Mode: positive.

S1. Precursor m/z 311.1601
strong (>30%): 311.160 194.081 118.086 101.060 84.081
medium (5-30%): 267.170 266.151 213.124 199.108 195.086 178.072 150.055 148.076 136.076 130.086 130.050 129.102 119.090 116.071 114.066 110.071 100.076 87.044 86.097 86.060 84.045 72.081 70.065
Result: Ion formula probably C15H23N2O5+. Another ion of the same compound would help confirm this. Estimated probability 0.67. Elutes at 0.4 min.
Fragment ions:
- m/z 70.065 C4H8N+
- m/z 72.081 C4H10N+
- m/z 84.045 C4H6NO+
- m/z 84.081 C5H10N+
- m/z 86.060 C4H8NO+
- m/z 86.097 C5H12N+
- m/z 87.044 C4H7O2+
- m/z 100.076 C5H10NO+
- m/z 101.060 C5H9O2+
- m/z 116.071 C5H10NO2+ (C10H13NO3 lost)
- m/z 118.086 C5H12NO2+ (C10H11NO3 lost)
- m/z 129.102 C6H13N2O+ (C9H10O4 lost)
- m/z 130.050 C5H8NO3+ (C10H15NO2 lost)
- m/z 130.086 C6H12NO2+ (C9H11NO3 lost)
- m/z 136.076 C8H10NO+ (C7H13NO4 lost)
- m/z 148.076 C9H10NO+ (C6H13NO4 lost)
- m/z 150.055 C8H8NO2+ (C7H15NO3 lost)
- m/z 194.081 C10H12NO3+ (C5H11NO2 lost)
- m/z 199.108 C9H15N2O3+ (C6H8O2 lost)
- m/z 213.124 C10H17N2O3+ (C5H6O2 lost)
- m/z 267.170 C14H23N2O3+ (CO2 lost)
- m/z 311.160 C15H23N2O5+ (precursor)

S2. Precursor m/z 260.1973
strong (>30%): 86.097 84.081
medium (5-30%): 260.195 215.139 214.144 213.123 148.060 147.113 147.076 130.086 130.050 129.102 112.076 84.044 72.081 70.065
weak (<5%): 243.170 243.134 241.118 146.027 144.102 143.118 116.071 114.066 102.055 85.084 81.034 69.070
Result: Ion C12H26N3O3+, likely [M+H]+ of C12H25N3O3; structure open. Estimated probability 0.96. Elutes at 0.4 min.
Structure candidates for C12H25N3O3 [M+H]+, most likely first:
- isoleucyl-lysine, CCC(C)C(N)C(=O)NC(CCCCN)C(=O)O, p=17%
- leucyllysine, CC(C)CC(N)C(=O)NC(CCCCN)C(=O)O, p=10%
- H-Lys-Leu-OH, CC(C)CC(NC(=O)C(N)CCCCN)C(=O)O, p=4%
- Lysyl-Isoleucine, CCC(C)C(NC(=O)C(N)CCCCN)C(=O)O, p=4%
- other, p=65%
Fragment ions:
- m/z 70.065 C4H8N+ (C8H18N2O3 lost)
- m/z 72.081 C4H10N+ (C8H16N2O3 lost)
- m/z 84.044 C4H6NO+ (C8H20N2O2 lost)
- m/z 84.081 C5H10N+ (C7H16N2O3 lost)
- m/z 86.097 C5H12N+ (C7H14N2O3 lost)
- m/z 112.076 C6H10NO+ (C6H16N2O2 lost)
- m/z 116.071 C5H10NO2+ (C7H16N2O lost)
- m/z 129.102 C6H13N2O+ (C6H13NO2 lost)
- m/z 130.050 C5H8NO3+ (C7H18N2 lost)
- m/z 130.086 C6H12NO2+ (C6H14N2O lost)
- m/z 147.076 C5H11N2O3+ (C7H15N lost)
- m/z 147.113 C6H15N2O2+ (C6H11NO lost)
- m/z 214.144 C11H20NO3+ (CH6N2 lost)
- m/z 215.139 C10H19N2O3+ (C2H7N lost)
- m/z 243.170 C12H23N2O3+ (NH3 lost)
- m/z 260.195 C12H26N3O3+ (precursor)

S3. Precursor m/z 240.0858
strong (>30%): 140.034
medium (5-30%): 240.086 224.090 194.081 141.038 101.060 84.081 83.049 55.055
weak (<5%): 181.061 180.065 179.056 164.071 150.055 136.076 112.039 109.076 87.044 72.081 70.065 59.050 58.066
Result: Ion C11H14NO5+, likely [M+H]+ of C11H13NO5; structure open. Likely class: Pyridines and derivatives. Estimated probability 0.97. Elutes at 0.4 min.
Fragment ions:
- m/z 55.055 C4H7+ (C7H7NO5 lost)
- m/z 83.049 C5H7O+ (C6H7NO4 lost)
- m/z 84.081 C5H10N+ (C6H4O5 lost)
- m/z 101.060 C5H9O2+ (C6H5NO3 lost)
- m/z 112.039 C5H6NO2+ (C6H8O3 lost)
- m/z 136.076 C8H10NO+ (C3H4O4 lost)
- m/z 140.034 C6H6NO3+ (C5H8O2 lost)
- m/z 194.081 C10H12NO3+ (CH2O2 lost)
- m/z 240.086 C11H14NO5+ (precursor)

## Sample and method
Organism: Mus musculus
MS platform: Q Exactive
Study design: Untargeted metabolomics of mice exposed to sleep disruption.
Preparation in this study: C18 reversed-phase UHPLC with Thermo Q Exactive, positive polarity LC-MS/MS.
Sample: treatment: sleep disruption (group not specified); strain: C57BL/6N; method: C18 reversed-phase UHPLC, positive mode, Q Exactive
Title: ONR MouseStudy
